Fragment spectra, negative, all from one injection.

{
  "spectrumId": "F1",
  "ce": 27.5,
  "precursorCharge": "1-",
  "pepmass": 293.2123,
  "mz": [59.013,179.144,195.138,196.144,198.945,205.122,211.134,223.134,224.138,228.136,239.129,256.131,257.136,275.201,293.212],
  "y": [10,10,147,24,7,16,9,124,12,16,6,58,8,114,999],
  "annotation": ["","C12H19O-","C12H19O2-","","","","","C13H19O3-","","","","","","C18H27O2-","precursor"]
}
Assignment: Lipid FA 18:3;O (C18H30O3, [M-H]-), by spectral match. (fatty acid).

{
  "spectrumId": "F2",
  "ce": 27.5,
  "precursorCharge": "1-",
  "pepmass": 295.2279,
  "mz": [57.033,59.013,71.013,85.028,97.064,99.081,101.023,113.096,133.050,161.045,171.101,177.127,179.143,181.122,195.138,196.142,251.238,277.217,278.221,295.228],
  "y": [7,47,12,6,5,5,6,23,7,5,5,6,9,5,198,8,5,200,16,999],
  "annotation": ["","","","","","","","C7H13O-","","","","","C12H19O-","C11H17O2-","C12H19O2-","","C17H31O-","C18H29O2-","","precursor"]
}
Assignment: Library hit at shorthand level: FA 18:2;O | C18H32O3 | [M-H]-. Compound class: fatty acid.

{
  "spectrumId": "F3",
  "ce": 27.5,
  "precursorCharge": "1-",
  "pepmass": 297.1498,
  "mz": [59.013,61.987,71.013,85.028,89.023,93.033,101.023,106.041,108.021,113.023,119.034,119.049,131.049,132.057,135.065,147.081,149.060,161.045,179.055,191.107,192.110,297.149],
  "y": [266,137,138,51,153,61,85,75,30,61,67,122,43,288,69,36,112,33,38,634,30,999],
  "annotation": ["","","","","","","","C7H6O-•","","C5H5O3-","","","C9H7O-","C9H8O-•","","C10H11O-","C9H9O2-","","","C12H15O2-","","precursor"]
}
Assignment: The ion is C19H21O3-. Class: Diarylheptanoids. Confidence 1.00.

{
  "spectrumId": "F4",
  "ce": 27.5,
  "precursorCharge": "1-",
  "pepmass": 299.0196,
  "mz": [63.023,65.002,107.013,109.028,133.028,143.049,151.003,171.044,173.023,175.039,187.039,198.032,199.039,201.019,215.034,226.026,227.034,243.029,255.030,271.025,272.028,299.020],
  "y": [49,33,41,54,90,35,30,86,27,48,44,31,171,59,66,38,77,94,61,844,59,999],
  "annotation": ["","","","","","","","","","","","","C12H7O3-","","C12H7O4-","","C13H7O4-","C13H7O5-","","","","precursor"]
}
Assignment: Ion C15H7O7-, likely [M-H]- of C15H8O7; structure open. Class: Isoflavonoids. Confidence 0.99.
Ranked candidates for C15H8O7 [M-H]-: O=c1c2c(O)cc(O)cc2oc2oc3cc(O)c(O)cc3c12 (in silico) 0.12; Demethylwedelolactone, O=c1oc2cc(O)cc(O)c2c2oc3cc(O)c(O)cc3c12 0.05; Isodemethylwedelolactone, O=c1oc2c(O)cc(O)cc2c2oc3cc(O)c(O)cc3c12 0.04; something else 0.79

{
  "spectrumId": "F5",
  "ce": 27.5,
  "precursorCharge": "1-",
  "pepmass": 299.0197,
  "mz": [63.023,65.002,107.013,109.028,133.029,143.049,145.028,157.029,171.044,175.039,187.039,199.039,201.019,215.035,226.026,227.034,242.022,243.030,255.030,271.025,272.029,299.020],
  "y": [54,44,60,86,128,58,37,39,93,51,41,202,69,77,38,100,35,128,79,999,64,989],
  "annotation": ["","","","","","","","","","","","C12H7O3-","","C12H7O4-","","C13H7O4-","","C13H7O5-","","","","precursor"]
}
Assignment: Ion C15H7O7-, likely [M-H]- of C15H8O7; structure open. Class: Isoflavonoids. Confidence 0.99.
Ranked candidates for C15H8O7 [M-H]-: O=c1c2c(O)cc(O)cc2oc2oc3cc(O)c(O)cc3c12 (in silico) 0.12; Demethylwedelolactone, O=c1oc2cc(O)cc(O)c2c2oc3cc(O)c(O)cc3c12 0.05; Isodemethylwedelolactone, O=c1oc2c(O)cc(O)cc2c2oc3cc(O)c(O)cc3c12 0.04; something else 0.79

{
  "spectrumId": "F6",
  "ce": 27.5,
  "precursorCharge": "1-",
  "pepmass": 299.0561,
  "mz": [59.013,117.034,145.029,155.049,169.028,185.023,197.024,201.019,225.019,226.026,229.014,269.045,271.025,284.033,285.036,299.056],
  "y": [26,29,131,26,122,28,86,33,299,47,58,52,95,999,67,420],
  "annotation": ["","","C9H5O2-","","","","","","","","","C15H9O5-","","C15H8O6-•","","precursor"]
}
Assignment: The ion is C16H11O6-. Confidence 1.00.

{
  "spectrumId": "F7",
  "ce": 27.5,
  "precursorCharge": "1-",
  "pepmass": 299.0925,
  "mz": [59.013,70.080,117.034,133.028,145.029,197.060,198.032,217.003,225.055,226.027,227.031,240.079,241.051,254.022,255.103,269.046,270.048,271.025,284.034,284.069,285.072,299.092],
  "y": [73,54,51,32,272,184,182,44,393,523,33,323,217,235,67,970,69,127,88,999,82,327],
  "annotation": ["","","","","C9H5O2-","C13H9O2-","","","C14H9O3-","","","","C14H9O4-","","","C15H9O5-","","","","C16H12O5-•","","precursor"]
}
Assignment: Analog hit: Ayanin | COc1cc(O)c2c(=O)c(OC)c(-c3ccc(OC)c(O)c3)oc2c1 | [M-H]- | delta -43.9898 | -CO2. So [M-H]- of C17H16O5. The formula is firmer than the structure.

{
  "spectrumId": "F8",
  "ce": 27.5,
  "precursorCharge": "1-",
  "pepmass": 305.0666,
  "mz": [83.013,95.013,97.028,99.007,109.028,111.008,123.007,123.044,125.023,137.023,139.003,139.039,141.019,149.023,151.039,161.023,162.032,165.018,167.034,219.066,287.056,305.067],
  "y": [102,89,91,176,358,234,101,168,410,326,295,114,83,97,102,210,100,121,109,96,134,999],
  "annotation": ["","","","","","","","C7H7O2-","C6H5O3-","C7H5O3-","","C7H7O3-","C6H5O4-","C8H5O3-","C8H7O3-","C9H5O3-","C9H6O3-•","C8H5O4-","C8H7O4-","C12H11O4-","C15H11O6-","precursor"]
}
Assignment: The ion is C15H13O7-. Confidence 1.00.

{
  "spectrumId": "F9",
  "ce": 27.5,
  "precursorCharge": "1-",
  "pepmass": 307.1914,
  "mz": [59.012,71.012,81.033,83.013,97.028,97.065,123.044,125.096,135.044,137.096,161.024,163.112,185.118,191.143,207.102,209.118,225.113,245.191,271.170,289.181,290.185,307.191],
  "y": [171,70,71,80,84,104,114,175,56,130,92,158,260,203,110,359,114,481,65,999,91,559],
  "annotation": ["","","","","","","C7H7O2-","C8H13O-","","C9H13O-","C9H5O3-","C11H15O-","C10H17O3-","C13H19O-","C12H15O3-","C12H17O3-","C12H17O4-","C17H25O-","C18H23O2-","C18H25O3-","","precursor"]
}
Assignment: Ion C18H27O4-, likely [M-H]- of C18H28O4; structure open. Confidence 0.99.

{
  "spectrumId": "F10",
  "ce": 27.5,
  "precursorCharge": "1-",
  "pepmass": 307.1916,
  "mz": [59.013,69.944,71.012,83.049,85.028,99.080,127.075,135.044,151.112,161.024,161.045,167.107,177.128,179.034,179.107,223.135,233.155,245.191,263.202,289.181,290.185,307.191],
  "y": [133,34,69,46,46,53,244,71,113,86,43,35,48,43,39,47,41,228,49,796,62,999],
  "annotation": ["","","","","","","C7H11O2-","C8H7O2-","C10H15O-","C9H5O3-","","C10H15O2-","C12H17O-","C9H7O4-","C11H15O2-","C13H19O3-","C15H21O2-","C17H25O-","C17H27O2-","C18H25O3-","","precursor"]
}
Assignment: Ion C18H27O4-, likely [M-H]- of C18H28O4; structure open. Confidence 0.94.

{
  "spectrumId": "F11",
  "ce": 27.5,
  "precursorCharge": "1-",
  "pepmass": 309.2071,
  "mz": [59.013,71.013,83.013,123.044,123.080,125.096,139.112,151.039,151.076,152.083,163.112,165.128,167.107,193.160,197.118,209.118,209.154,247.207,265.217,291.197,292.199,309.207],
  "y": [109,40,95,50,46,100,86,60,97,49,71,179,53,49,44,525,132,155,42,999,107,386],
  "annotation": ["","","","","","C8H13O-","C9H15O-","C8H7O3-","C9H11O2-","","C11H15O-","C11H17O-","C10H15O2-","C13H21O-","C11H17O3-","C12H17O3-","C13H21O2-","C17H27O-","C17H29O2-","C18H27O3-","","precursor"]
}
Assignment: The ion is C18H29O4-. Class: Fatty Acyls. Confidence 1.00.

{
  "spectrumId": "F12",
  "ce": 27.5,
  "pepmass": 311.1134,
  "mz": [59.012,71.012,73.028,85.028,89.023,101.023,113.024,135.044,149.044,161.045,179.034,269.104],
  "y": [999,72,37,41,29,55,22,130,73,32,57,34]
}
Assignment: No annotation.

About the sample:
Study organism: Dioscorea bulbifera
MS platform: Q Exactive
Title: Reference metabolome of Dioscorea bulbifera, several tissues, redundant spectra removed
